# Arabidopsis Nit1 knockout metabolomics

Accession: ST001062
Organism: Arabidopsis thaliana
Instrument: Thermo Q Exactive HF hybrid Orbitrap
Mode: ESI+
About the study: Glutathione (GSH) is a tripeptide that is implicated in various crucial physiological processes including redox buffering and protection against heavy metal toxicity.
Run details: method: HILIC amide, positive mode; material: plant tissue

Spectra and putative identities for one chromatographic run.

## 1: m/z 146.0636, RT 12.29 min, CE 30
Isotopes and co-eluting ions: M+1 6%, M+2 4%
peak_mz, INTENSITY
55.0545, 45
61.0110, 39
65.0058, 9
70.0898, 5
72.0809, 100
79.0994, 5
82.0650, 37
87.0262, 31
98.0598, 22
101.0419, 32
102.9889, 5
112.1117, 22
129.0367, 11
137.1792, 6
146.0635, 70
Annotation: The ion is C6H12NOS+.
Annotated peaks: 55.0545 C4H7+ (C2H5NOS lost); 61.0110 C2H5S+ (C4H7NO lost); 65.0058 CH5OS+ (C5H7N lost); 72.0809 C4H10N+ (C2H2OS lost); 82.0650 C5H8N+ (CH4OS lost); 87.0262 C4H7S+ (C2H5NO lost); 98.0598 C5H8NO+ (CH4S lost); 101.0419 C5H9S+ (CH3NO lost); 129.0367 C6H9OS+ (NH3 lost); 146.0635 C6H12NOS+ precursor

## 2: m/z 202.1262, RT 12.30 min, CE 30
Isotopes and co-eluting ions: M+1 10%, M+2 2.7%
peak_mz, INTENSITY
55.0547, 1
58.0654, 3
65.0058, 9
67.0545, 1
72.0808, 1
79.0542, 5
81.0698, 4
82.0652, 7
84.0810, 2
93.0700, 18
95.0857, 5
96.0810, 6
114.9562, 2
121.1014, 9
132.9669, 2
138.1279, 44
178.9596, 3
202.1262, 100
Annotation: [M+H]+ of C10H19NOS. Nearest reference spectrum 9-methanesulfinylnonanenitrile, CS(=O)CCCCCCCCC#N; the fit is partial, so an isomer is as likely.
Annotated peaks: 79.0542 C6H7+ (C4H13NOS lost); 81.0698 C6H9+ (C4H11NOS lost); 82.0652 C5H8N+ (C5H12OS lost); 93.0700 C7H9+ (C3H11NOS lost); 95.0857 C7H11+ (C3H9NOS lost); 96.0810 C6H10N+ (C4H10OS lost); 121.1014 C9H13+ (CH7NOS lost); 138.1279 C9H16N+ (CH4OS lost); 202.1262 C10H20NOS+ precursor

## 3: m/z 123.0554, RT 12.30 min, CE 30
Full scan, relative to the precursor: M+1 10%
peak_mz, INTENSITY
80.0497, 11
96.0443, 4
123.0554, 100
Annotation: Best structure, with high confidence: Nicotinamide, NC(=O)c1cccnc1 (C6H6N2O, [M+H]+). Likely class: Pyridines and derivatives.
Structure candidates for C6H6N2O [M+H]+, most likely first: Nicotinamide, NC(=O)c1cccnc1 0.93; Isonicotinamide, NC(=O)c1ccncc1 0.04; none of these 0.03
Annotated peaks: 80.0497 C5H6N+ (HNCO lost); 96.0443 C5H6NO+ (HCN lost); 123.0554 C6H7N2O+ precursor

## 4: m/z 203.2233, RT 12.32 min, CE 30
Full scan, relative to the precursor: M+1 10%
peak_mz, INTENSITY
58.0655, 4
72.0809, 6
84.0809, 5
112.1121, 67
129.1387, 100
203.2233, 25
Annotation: [M+H]+ of Spermine (C10H26N4); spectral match. C(CCN)NCCCCNCCCN. Class: Organic nitrogen compounds / Organonitrogen compounds.
Annotated peaks: 58.0655 C3H8N+ (C7H19N3 lost); 72.0809 C4H10N+ (C6H17N3 lost); 84.0809 C5H10N+ (C5H17N3 lost); 129.1387 C7H17N2+ (C3H10N2 lost); 203.2233 C10H27N4+ precursor

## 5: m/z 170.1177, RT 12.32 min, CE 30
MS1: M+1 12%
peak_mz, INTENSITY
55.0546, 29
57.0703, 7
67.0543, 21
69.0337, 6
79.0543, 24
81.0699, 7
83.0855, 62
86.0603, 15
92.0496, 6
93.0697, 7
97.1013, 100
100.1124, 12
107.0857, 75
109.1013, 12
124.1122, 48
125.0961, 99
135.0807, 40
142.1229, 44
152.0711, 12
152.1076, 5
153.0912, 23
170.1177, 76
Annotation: The ion is C9H16NO2+.
Annotated peaks: 55.0546 C4H7+ (C5H9NO2 lost); 57.0703 C4H9+ (C5H7NO2 lost); 67.0543 C5H7+ (C4H9NO2 lost); 69.0337 C4H5O+ (C5H11NO lost); 79.0543 C6H7+ (C3H9NO2 lost); 81.0699 C6H9+ (C3H7NO2 lost); 83.0855 C6H11+ (C3H5NO2 lost); 86.0603 C4H8NO+ (C5H8O lost); 92.0496 C6H6N+ (C3H10O2 lost); 93.0697 C7H9+ (C2H7NO2 lost); 97.1013 C7H13+ (C2H3NO2 lost); 100.1124 C6H14N+ (C3H2O2 lost); 107.0857 C8H11+ (CH5NO2 lost); 109.1013 C8H13+ (CH3NO2 lost); 124.1122 C8H14N+ (CH2O2 lost); 125.0961 C8H13O+ (CH3NO lost); 135.0807 C9H11O+ (H2O + NH3 lost); 142.1229 C8H16NO+ (CO lost); 152.1076 C9H14NO+ (H2O lost); 153.0912 C9H13O2+ (NH3 lost); 170.1177 C9H16NO2+ precursor

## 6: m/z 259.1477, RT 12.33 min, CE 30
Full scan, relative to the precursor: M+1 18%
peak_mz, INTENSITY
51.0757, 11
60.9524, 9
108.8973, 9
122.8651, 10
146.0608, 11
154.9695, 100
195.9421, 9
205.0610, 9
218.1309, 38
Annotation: Not annotated.

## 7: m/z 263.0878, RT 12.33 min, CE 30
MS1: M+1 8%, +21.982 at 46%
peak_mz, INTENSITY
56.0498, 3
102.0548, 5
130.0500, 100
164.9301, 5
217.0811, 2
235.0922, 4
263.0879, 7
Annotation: Ion C9H15N2O7+, likely [M+H]+ of C9H14N2O7; structure open. Likely class: Carboxylic acids and derivatives.
Structure candidates for C9H14N2O7 [M+H]+, most likely first: O=CN(CCN(CC(=O)O)CC(=O)O)CC(=O)O (in silico) 0.21; none of these 0.79
Annotated peaks: 102.0548 C4H8NO2+ (C5H7NO5 lost); 130.0500 C5H8NO3+ (C4H7NO4 lost); 235.0922 C8H15N2O6+ (CO lost); 263.0879 C9H15N2O7+ precursor

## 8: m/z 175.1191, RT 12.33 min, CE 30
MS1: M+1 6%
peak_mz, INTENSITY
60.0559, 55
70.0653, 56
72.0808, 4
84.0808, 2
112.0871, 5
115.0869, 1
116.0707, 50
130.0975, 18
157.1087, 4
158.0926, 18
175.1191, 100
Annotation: Neutral formula C6H14N4O2 ([M+H]+); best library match Arginine, SMILES C(N)(N)=NCCCC(N)C(=O)O. (Organic acids and derivatives / Carboxylic acids and derivatives).
Annotated peaks: 70.0653 C4H8N+ (C2H7N3O2 lost); 72.0808 C4H10N+ (C2H5N3O2 lost); 112.0871 C5H10N3+ (CH5NO2 lost); 115.0869 C5H11N2O+ (CH4N2O lost); 116.0707 C5H10NO2+ (CH5N3 lost); 130.0975 C5H12N3O+ (CH3NO lost); 157.1087 C6H13N4O+ (H2O lost); 158.0926 C6H12N3O2+ (NH3 lost); 175.1191 C6H15N4O2+ precursor

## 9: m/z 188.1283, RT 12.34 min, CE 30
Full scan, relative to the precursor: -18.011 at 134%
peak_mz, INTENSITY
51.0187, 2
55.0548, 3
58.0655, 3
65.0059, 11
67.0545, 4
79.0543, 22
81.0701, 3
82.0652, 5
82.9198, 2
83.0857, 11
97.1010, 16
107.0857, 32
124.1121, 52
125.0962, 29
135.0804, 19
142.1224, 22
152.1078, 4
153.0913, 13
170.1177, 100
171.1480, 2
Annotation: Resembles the [M+H]+ spectrum of Azelaic acid (O=C(O)CCCCCCCC(=O)O, m/z 189.1121); the precursor differs by +HN -O. Ion C9H18NO3+, neutral C9H17NO3. Treat the relationship as a lead only.
Annotated peaks: 55.0548 C4H7+ (C5H11NO3 lost); 67.0545 C5H7+ (C4H11NO3 lost); 79.0543 C6H7+ (C3H11NO3 lost); 81.0701 C6H9+ (C3H9NO3 lost); 82.0652 C5H8N+ (C4H10O3 lost); 83.0857 C6H11+ (C3H7NO3 lost); 97.1010 C7H13+ (C2H5NO3 lost); 107.0857 C8H11+ (CH7NO3 lost); 124.1121 C8H14N+ (CH2O2 + H2O lost); 125.0962 C8H13O+ (CH5NO2 lost); 135.0804 C9H11O+ (2 H2O + NH3 lost); 142.1224 C8H16NO+ (CH2O2 lost); 152.1078 C9H14NO+ (2 H2O lost); 153.0913 C9H13O2+ (H2O + NH3 lost); 170.1177 C9H16NO2+ (H2O lost)

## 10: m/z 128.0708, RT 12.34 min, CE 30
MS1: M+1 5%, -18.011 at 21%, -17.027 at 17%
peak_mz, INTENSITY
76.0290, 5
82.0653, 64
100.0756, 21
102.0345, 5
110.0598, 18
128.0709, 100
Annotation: Ion C6H10NO2+, likely [M+H]+ of C6H9NO2; structure open.
Annotated peaks: 82.0653 C5H8N+ (CH2O2 lost); 100.0756 C5H10NO+ (CO lost); 110.0598 C6H8NO+ (H2O lost); 128.0709 C6H10NO2+ precursor

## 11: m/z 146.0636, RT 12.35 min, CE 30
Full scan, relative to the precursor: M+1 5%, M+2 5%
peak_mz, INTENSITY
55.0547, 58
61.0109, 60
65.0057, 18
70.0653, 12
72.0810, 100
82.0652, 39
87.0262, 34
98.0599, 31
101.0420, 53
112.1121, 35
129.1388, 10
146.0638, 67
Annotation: The ion is C6H12NOS+. Likely class: Sulfoxides.
Annotated peaks: 55.0547 C4H7+ (C2H5NOS lost); 61.0109 C2H5S+ (C4H7NO lost); 65.0057 CH5OS+ (C5H7N lost); 70.0653 C4H8N+ (C2H4OS lost); 72.0810 C4H10N+ (C2H2OS lost); 82.0652 C5H8N+ (CH4OS lost); 87.0262 C4H7S+ (C2H5NO lost); 98.0599 C5H8NO+ (CH4S lost); 101.0420 C5H9S+ (CH3NO lost); 146.0638 C6H12NOS+ precursor

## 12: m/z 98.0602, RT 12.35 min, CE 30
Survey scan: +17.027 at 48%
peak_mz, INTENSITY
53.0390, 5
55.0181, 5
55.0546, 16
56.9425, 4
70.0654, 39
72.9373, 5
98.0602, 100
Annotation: The ion is C5H8NO+.
Annotated peaks: 53.0390 C4H5+ (CH3NO lost); 55.0181 C3H3O+ (C2H5N lost); 55.0546 C4H7+ (HNCO lost); 70.0654 C4H8N+ (CO lost); 98.0602 C5H8NO+ precursor
